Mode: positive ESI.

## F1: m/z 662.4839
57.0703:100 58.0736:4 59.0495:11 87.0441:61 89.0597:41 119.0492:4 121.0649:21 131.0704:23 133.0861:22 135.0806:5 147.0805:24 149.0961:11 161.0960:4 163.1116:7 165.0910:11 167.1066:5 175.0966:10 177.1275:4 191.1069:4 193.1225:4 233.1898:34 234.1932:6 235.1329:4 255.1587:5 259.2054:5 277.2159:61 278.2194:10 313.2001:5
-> Likely formula C35H64O10 ([M+NH4]+, ion C35H68NO10+). Estimated probability 0.93. Eluted at 6.0 min.
Fragment ions: m/z 277.2159 C18H29O2+; m/z 259.2054 C18H27O+; m/z 255.1587 C14H23O4+; m/z 233.1898 C16H25O+; m/z 193.1225 C12H17O2+; m/z 191.1069 C12H15O2+; m/z 175.0966 C8H15O4+; m/z 167.1066 C10H15O2+; m/z 165.0910 C10H13O2+; m/z 163.1116 C11H15O+; m/z 161.0960 C11H13O+; m/z 149.0961 C10H13O+; m/z 147.0805 C10H11O+; m/z 135.0806 C9H11O+; m/z 131.0704 C6H11O3+; m/z 121.0649 C8H9O+; m/z 119.0492 C8H7O+; m/z 87.0441 C4H7O2+; m/z 59.0495 C3H7O+; m/z 57.0703 C4H9+

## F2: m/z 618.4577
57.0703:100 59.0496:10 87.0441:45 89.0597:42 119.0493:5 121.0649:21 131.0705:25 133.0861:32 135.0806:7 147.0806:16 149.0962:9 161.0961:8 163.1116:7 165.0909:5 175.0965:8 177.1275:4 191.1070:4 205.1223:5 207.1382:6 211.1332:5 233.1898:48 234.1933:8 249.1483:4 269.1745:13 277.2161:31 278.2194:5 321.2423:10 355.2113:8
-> Likely formula C33H60O9 ([M+NH4]+, ion C33H64NO9+). Estimated probability 0.92. Eluted at 6.1 min.
Fragment ions: m/z 321.2423 C20H33O3+; m/z 277.2161 C18H29O2+; m/z 269.1745 C15H25O4+; m/z 249.1483 C15H21O3+; m/z 233.1898 C16H25O+; m/z 211.1332 C12H19O3+; m/z 207.1382 C13H19O2+; m/z 205.1223 C13H17O2+; m/z 191.1070 C12H15O2+; m/z 177.1275 C12H17O+; m/z 175.0965 C8H15O4+; m/z 165.0909 C10H13O2+; m/z 163.1116 C11H15O+; m/z 161.0961 C11H13O+; m/z 149.0962 C10H13O+; m/z 147.0806 C10H11O+; m/z 135.0806 C9H11O+; m/z 131.0705 C6H11O3+; m/z 121.0649 C8H9O+; m/z 119.0493 C8H7O+; m/z 87.0441 C4H7O2+; m/z 59.0496 C3H7O+; m/z 57.0703 C4H9+

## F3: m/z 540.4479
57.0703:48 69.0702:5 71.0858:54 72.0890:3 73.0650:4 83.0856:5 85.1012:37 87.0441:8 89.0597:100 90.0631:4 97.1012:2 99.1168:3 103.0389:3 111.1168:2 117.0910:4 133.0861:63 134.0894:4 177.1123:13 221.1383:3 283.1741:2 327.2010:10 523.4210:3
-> Likely formula C28H58O8 ([M+NH4]+, ion C28H62NO8+). Likely class: Organooxygen compounds. Estimated probability 0.99. Eluted at 6.2 min.
Fragment ions: m/z 327.2010 C14H31O8+; m/z 87.0441 C4H7O2+; m/z 85.1012 C6H13+; m/z 83.0856 C6H11+; m/z 73.0650 C4H9O+; m/z 71.0858 C5H11+; m/z 69.0702 C5H9+; m/z 57.0703 C4H9+
Structure candidates for C28H58O8 [M+NH4]+, most likely first: CCCCCCCCCCCCCCOCCOCCOCCOCCOCCOCCOCCO: 48%; not listed: 52%

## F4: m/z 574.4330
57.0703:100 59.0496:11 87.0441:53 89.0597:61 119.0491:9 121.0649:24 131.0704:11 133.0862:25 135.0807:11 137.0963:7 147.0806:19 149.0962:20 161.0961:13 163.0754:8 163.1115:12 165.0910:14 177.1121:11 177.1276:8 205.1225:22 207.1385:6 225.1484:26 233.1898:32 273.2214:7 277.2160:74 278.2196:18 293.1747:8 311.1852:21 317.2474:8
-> Likely formula C31H56O8 ([M+NH4]+, ion C31H60NO8+). Estimated probability 0.94. Eluted at 6.2 min.
Fragment ions: m/z 311.1852 C17H27O5+; m/z 293.1747 C17H25O4+; m/z 277.2160 C18H29O2+; m/z 273.2214 C19H29O+; m/z 233.1898 C16H25O+; m/z 225.1484 C13H21O3+; m/z 207.1385 C13H19O2+; m/z 205.1225 C13H17O2+; m/z 177.1276 C12H17O+; m/z 165.0910 C10H13O2+; m/z 163.1115 C11H15O+; m/z 163.0754 C10H11O2+; m/z 161.0961 C11H13O+; m/z 149.0962 C10H13O+; m/z 147.0806 C10H11O+; m/z 137.0963 C9H13O+; m/z 135.0807 C9H11O+; m/z 131.0704 C6H11O3+; m/z 121.0649 C8H9O+; m/z 119.0491 C8H7O+; m/z 87.0441 C4H7O2+; m/z 59.0496 C3H7O+; m/z 57.0703 C4H9+

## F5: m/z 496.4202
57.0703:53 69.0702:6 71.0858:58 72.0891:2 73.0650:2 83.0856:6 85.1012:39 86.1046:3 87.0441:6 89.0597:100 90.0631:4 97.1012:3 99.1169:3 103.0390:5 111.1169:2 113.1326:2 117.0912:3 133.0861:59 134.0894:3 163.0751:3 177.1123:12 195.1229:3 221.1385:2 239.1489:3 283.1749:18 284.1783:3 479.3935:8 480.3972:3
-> Likely formula C26H54O7 ([M+NH4]+, ion C26H58NO7+). Likely class: Organooxygen compounds. Estimated probability 0.98. Eluted at 6.2 min.
Fragment ions: m/z 479.3935 C26H55O7+ loss of NH3; m/z 283.1749 C12H27O7+; m/z 103.0390 C4H7O3+; m/z 87.0441 C4H7O2+; m/z 85.1012 C6H13+; m/z 83.0856 C6H11+; m/z 71.0858 C5H11+; m/z 69.0702 C5H9+; m/z 57.0703 C4H9+
Structure candidates for C26H54O7 [M+NH4]+, most likely first: 3,6,9,12,15,18-Hexaoxadotriacontan-1-ol, CCCCCCCCCCCCCCOCCOCCOCCOCCOCCOCCO: 48%; not listed: 52%

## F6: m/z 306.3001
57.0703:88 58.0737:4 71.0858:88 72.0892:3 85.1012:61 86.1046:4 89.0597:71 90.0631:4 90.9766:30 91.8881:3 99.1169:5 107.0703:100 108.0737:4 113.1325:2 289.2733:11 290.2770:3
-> Likely formula C17H36O3 ([M+NH4]+, ion C17H40NO3+). Estimated probability 0.98. Eluted at 6.2 min.
Fragment ions: m/z 289.2733 C17H37O3+ loss of NH3; m/z 107.0703 C4H11O3+; m/z 99.1169 C7H15+; m/z 85.1012 C6H13+; m/z 71.0858 C5H11+; m/z 57.0703 C4H9+
Structure candidates for C17H36O3 [M+NH4]+, most likely first: 2-(2-tridecoxyethoxy)ethanol, CCCCCCCCCCCCCOCCOCCO: 16%; not listed: 84%

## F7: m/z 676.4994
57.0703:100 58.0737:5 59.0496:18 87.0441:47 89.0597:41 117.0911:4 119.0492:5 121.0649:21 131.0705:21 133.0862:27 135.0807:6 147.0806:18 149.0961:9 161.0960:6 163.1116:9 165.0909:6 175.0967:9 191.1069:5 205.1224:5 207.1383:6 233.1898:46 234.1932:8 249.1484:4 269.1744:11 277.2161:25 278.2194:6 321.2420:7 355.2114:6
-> Likely formula C36H66O10 ([M+NH4]+, ion C36H70NO10+). Estimated probability 0.90. Eluted at 6.3 min.
Fragment ions: m/z 355.2114 C19H31O6+; m/z 321.2420 C20H33O3+; m/z 277.2161 C18H29O2+; m/z 269.1744 C15H25O4+; m/z 249.1484 C15H21O3+; m/z 233.1898 C16H25O+; m/z 207.1383 C13H19O2+; m/z 205.1224 C13H17O2+; m/z 191.1069 C12H15O2+; m/z 175.0967 C8H15O4+; m/z 165.0909 C10H13O2+; m/z 163.1116 C11H15O+; m/z 161.0960 C11H13O+; m/z 149.0961 C10H13O+; m/z 147.0806 C10H11O+; m/z 135.0807 C9H11O+; m/z 131.0705 C6H11O3+; m/z 121.0649 C8H9O+; m/z 119.0492 C8H7O+; m/z 117.0911 C6H13O2+; m/z 87.0441 C4H7O2+; m/z 59.0496 C3H7O+; m/z 57.0703 C4H9+
Structure candidates for C36H66O10 [M+NH4]+, most likely first: CCCCCCCCCCCCc1ccc(OCCOCCOCCOCCOCCOCCOCCOCCOCCO)cc1: 7%; CCCCOCCOCCOCCOCCOCCOCCOCCOCCOCCOc1ccc(C(C)(C)CC(C)(C)C)cc1 (in silico): 5%; CCCCCCCCc1ccc(OCCOCCOCCOCCOCCOCCOCCOCCOCCOCCCC)cc1: 4%; not listed: 84%

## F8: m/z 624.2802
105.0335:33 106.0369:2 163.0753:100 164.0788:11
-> Likely formula C34H38O10 ([M+NH4]+, ion C34H42NO10+). Likely class: Benzene and substituted derivatives. Estimated probability 0.97. Eluted at 6.3 min.
Fragment ions: m/z 163.0753 C10H11O2+; m/z 105.0335 C7H5O+

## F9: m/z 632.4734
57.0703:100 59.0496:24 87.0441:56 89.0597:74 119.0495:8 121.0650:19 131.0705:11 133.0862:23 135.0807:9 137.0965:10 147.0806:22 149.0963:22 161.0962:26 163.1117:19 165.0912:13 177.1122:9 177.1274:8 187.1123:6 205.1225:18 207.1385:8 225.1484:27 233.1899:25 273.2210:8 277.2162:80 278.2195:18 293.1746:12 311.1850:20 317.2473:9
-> Likely formula C34H62O9 ([M+NH4]+, ion C34H66NO9+). Estimated probability 0.95. Eluted at 6.3 min.
Fragment ions: m/z 317.2473 C21H33O2+; m/z 311.1850 C17H27O5+; m/z 293.1746 C17H25O4+; m/z 277.2162 C18H29O2+; m/z 273.2210 C19H29O+; m/z 233.1899 C16H25O+; m/z 225.1484 C13H21O3+; m/z 207.1385 C13H19O2+; m/z 205.1225 C13H17O2+; m/z 187.1123 C13H15O+; m/z 177.1274 C12H17O+; m/z 165.0912 C10H13O2+; m/z 163.1117 C11H15O+; m/z 161.0962 C11H13O+; m/z 149.0963 C10H13O+; m/z 147.0806 C10H11O+; m/z 137.0965 C9H13O+; m/z 135.0807 C9H11O+; m/z 131.0705 C6H11O3+; m/z 121.0650 C8H9O+; m/z 119.0495 C8H7O+; m/z 87.0441 C4H7O2+; m/z 59.0496 C3H7O+; m/z 57.0703 C4H9+

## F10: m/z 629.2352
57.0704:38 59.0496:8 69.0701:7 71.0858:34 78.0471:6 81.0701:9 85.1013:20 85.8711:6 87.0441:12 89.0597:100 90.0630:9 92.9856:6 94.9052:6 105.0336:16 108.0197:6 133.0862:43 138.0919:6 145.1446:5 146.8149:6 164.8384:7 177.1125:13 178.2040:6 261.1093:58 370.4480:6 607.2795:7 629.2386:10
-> Likely formula C34H38O10 ([M+Na]+, ion C34H38NaO10+). Likely class: Benzene and substituted derivatives. Another ion of the same compound would help confirm this. Estimated probability 0.91. Eluted at 6.3 min.
Fragment ions: m/z 629.2386 precursor; m/z 261.1093 C13H18NaO4+; m/z 105.0336 C7H5O+; m/z 87.0441 C4H7O2+; m/z 85.1013 C6H13+; m/z 81.0701 C6H9+; m/z 71.0858 C5H11+; m/z 69.0701 C5H9+; m/z 59.0496 C3H7O+; m/z 57.0704 C4H9+

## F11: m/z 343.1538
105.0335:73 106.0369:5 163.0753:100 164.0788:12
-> Ion formula C20H23O5+; adduct and structure open. Likely class: Benzene and substituted derivatives. Estimated probability 1.00. Eluted at 6.3 min.
Fragment ions: m/z 163.0753 C10H11O2+; m/z 105.0335 C7H5O+

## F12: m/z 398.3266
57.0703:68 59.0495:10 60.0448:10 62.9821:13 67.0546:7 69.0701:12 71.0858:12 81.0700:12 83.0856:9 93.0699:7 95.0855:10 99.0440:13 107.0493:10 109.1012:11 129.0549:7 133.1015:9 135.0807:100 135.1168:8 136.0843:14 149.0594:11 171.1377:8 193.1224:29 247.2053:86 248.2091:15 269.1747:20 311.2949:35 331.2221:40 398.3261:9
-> Best ion formula, uncertain: C23H44NO4+. Estimated probability 0.90. Eluted at 6.4 min.
Fragment ions: m/z 398.3261 precursor; m/z 311.2949 C20H39O2+ loss of C3H5NO2; m/z 269.1747 C15H25O4+; m/z 193.1224 C12H17O2+; m/z 171.1377 C10H19O2+; m/z 149.0594 C9H9O2+; m/z 135.1168 C10H15+; m/z 135.0807 C9H11O+; m/z 133.1015 C10H13+; m/z 129.0549 C6H9O3+; m/z 109.1012 C8H13+; m/z 107.0493 C7H7O+; m/z 99.0440 C5H7O2+; m/z 95.0855 C7H11+; m/z 93.0699 C7H9+; m/z 83.0856 C6H11+; m/z 81.0700 C6H9+; m/z 71.0858 C5H11+; m/z 69.0701 C5H9+; m/z 67.0546 C5H7+; m/z 59.0495 C3H7O+; m/z 57.0703 C4H9+

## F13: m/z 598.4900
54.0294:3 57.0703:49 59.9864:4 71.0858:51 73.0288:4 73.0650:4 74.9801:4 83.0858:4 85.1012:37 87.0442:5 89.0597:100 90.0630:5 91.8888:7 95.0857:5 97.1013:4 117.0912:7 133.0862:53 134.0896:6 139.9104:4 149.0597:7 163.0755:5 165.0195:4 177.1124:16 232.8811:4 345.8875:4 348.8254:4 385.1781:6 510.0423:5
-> Likely formula C31H64O9 ([M+NH4]+, ion C31H68NO9+). Likely class: Organooxygen compounds. Estimated probability 0.97. Eluted at 6.4 min.
Fragment ions: m/z 163.0755 C10H11O2+; m/z 149.0597 C9H9O2+; m/z 117.0912 C6H13O2+; m/z 97.1013 C7H13+; m/z 95.0857 C7H11+; m/z 87.0442 C4H7O2+; m/z 85.1012 C6H13+; m/z 83.0858 C6H11+; m/z 73.0650 C4H9O+; m/z 71.0858 C5H11+; m/z 57.0703 C4H9+
Structure candidates for C31H64O9 [M+NH4]+, most likely first: CCCCCCCCCCCCCCCOCCOCCOCCOCCOCCOCCOCCOCCO: 53%; not listed: 47%

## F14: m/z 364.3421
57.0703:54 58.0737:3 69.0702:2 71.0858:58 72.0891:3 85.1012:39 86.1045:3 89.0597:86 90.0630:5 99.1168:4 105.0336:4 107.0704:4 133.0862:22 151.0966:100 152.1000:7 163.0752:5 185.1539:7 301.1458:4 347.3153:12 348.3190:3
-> Likely formula C20H42O4 ([M+NH4]+, ion C20H46NO4+). Likely class: Organooxygen compounds. Estimated probability 0.98. Eluted at 6.4 min.
Fragment ions: m/z 347.3153 C20H43O4+ loss of NH3; m/z 185.1539 C11H21O2+; m/z 151.0966 C6H15O4+; m/z 107.0704 C4H11O3+; m/z 85.1012 C6H13+; m/z 71.0858 C5H11+; m/z 57.0703 C4H9+
Structure candidates for C20H42O4 [M+NH4]+, most likely first: 2-[2-(2-tetradecoxyethoxy)ethoxy]ethanol, CCCCCCCCCCCCCCOCCOCCOCCO: 44%; not listed: 56%

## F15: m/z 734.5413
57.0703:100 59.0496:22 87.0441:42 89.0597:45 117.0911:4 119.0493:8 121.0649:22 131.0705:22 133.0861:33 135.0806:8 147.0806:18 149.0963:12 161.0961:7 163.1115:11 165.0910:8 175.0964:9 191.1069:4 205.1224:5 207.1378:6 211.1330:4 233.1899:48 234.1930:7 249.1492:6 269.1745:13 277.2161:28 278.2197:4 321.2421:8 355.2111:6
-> Likely formula C39H72O11 ([M+NH4]+, ion C39H76NO11+). Estimated probability 0.90. Eluted at 6.4 min.
Fragment ions: m/z 355.2111 C19H31O6+; m/z 321.2421 C20H33O3+; m/z 277.2161 C18H29O2+; m/z 269.1745 C15H25O4+; m/z 249.1492 C15H21O3+; m/z 233.1899 C16H25O+; m/z 207.1378 C13H19O2+; m/z 205.1224 C13H17O2+; m/z 175.0964 C8H15O4+; m/z 165.0910 C10H13O2+; m/z 163.1115 C11H15O+; m/z 161.0961 C11H13O+; m/z 149.0963 C10H13O+; m/z 147.0806 C10H11O+; m/z 135.0806 C9H11O+; m/z 131.0705 C6H11O3+; m/z 121.0649 C8H9O+; m/z 119.0493 C8H7O+; m/z 117.0911 C6H13O2+; m/z 87.0441 C4H7O2+; m/z 59.0496 C3H7O+; m/z 57.0703 C4H9+

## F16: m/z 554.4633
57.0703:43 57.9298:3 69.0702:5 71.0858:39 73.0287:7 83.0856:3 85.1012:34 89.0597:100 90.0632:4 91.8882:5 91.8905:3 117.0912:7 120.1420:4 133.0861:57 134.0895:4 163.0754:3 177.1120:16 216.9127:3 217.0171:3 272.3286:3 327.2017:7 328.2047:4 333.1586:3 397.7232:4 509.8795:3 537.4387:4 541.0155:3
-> Likely formula C29H60O8 ([M+NH4]+, ion C29H64NO8+). Likely class: Organooxygen compounds. Estimated probability 0.97. Eluted at 6.5 min.
Fragment ions: m/z 327.2017 C14H31O8+; m/z 117.0912 C6H13O2+; m/z 85.1012 C6H13+; m/z 73.0287 C3H5O2+; m/z 71.0858 C5H11+; m/z 69.0702 C5H9+; m/z 57.0703 C4H9+
Structure candidates for C29H60O8 [M+NH4]+, most likely first: CCCCCCCCCCCCCCCOCCOCCOCCOCCOCCOCCOCCO: 56%; not listed: 44%

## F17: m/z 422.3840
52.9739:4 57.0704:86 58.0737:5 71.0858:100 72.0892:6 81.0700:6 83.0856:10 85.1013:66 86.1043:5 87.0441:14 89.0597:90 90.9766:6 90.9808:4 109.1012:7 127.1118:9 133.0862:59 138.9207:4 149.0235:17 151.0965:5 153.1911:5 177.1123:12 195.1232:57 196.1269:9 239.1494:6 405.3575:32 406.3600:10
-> Likely formula C23H48O5 ([M+NH4]+, ion C23H52NO5+). Estimated probability 0.95. Eluted at 6.5 min.
Fragment ions: m/z 405.3575 C23H49O5+ loss of NH3; m/z 195.1232 C8H19O5+; m/z 151.0965 C6H15O4+; m/z 127.1118 C8H15O+; m/z 109.1012 C8H13+; m/z 87.0441 C4H7O2+; m/z 85.1013 C6H13+; m/z 83.0856 C6H11+; m/z 81.0700 C6H9+; m/z 71.0858 C5H11+; m/z 57.0704 C4H9+
Structure candidates for C23H48O5 [M+NH4]+, most likely first: 2-[2-[2-(2-pentadecoxyethoxy)ethoxy]ethoxy]ethanol, CCCCCCCCCCCCCCCOCCOCCOCCOCCO: 30%; not listed: 70%

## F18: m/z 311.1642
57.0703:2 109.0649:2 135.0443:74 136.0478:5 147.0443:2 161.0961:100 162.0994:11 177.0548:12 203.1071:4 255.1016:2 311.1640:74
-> Avobenzone, C20H22O3, [M+H]+, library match (level 2). SMILES COc1ccc(C(=O)CC(=O)c2ccc(C(C)(C)C)cc2)cc1. Eluted at 6.5 min.
Fragment ions: m/z 311.1640 precursor; m/z 255.1016 C16H15O3+ from *c1ccc(C(=O)CC(=O)c2ccc(OC)cc2)cc1; m/z 203.1071 C13H15O2+ from *C(=O)CC(=O)c1ccc(C(C)(C)C)cc1; m/z 177.0548 C10H9O3+ from *C(=O)CC(=O)c1ccc(OC)cc1; m/z 161.0961 C11H13O+ from *C(=O)c1ccc(C(C)(C)C)cc1; m/z 147.0443 C9H7O2+; m/z 135.0443 C8H7O2+ methylenedioxybenzyl or methoxybenzoyl

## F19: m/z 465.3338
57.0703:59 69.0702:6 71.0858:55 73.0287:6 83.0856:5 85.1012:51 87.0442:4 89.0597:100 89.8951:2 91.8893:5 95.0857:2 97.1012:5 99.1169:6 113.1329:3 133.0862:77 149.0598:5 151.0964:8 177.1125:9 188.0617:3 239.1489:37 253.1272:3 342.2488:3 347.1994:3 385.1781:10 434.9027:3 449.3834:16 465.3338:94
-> Ion formula C29H46NaO3+; adduct and structure open. Another ion of the same compound would help confirm this. Estimated probability 0.95. Eluted at 6.5 min.
Fragment ions: m/z 465.3338 precursor; m/z 149.0598 C9H9O2+; m/z 99.1169 C7H15+; m/z 97.1012 C7H13+; m/z 85.1012 C6H13+; m/z 83.0856 C6H11+; m/z 73.0287 C3H5O2+; m/z 71.0858 C5H11+; m/z 69.0702 C5H9+; m/z 57.0703 C4H9+

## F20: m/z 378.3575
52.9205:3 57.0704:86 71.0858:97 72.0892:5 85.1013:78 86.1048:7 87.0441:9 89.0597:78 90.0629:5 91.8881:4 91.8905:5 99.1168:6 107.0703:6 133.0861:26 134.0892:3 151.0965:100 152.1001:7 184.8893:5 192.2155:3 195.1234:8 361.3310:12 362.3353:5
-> Likely formula C21H44O4 ([M+NH4]+, ion C21H48NO4+). Likely class: Organooxygen compounds. Estimated probability 0.96. Eluted at 6.5 min.
Fragment ions: m/z 361.3310 C21H45O4+ loss of NH3; m/z 151.0965 C6H15O4+; m/z 107.0703 C4H11O3+; m/z 99.1168 C7H15+; m/z 87.0441 C4H7O2+; m/z 85.1013 C6H13+; m/z 71.0858 C5H11+; m/z 57.0704 C4H9+
Structure candidates for C21H44O4 [M+NH4]+, most likely first: 2-[2-(2-pentadecoxyethoxy)ethoxy]ethanol, CCCCCCCCCCCCCCCOCCOCCOCCO: 30%; not listed: 70%

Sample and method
Organism: Homo sapiens
MS platform: Q Exactive
Preparation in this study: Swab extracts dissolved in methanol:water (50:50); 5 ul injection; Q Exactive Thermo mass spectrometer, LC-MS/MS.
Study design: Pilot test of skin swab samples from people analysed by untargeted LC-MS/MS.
This injection: extract: methanol:water (50:50); method: Q Exactive, LC-MS/MS; material: skin swab
Project: CMI Loreal pilot swab samples test
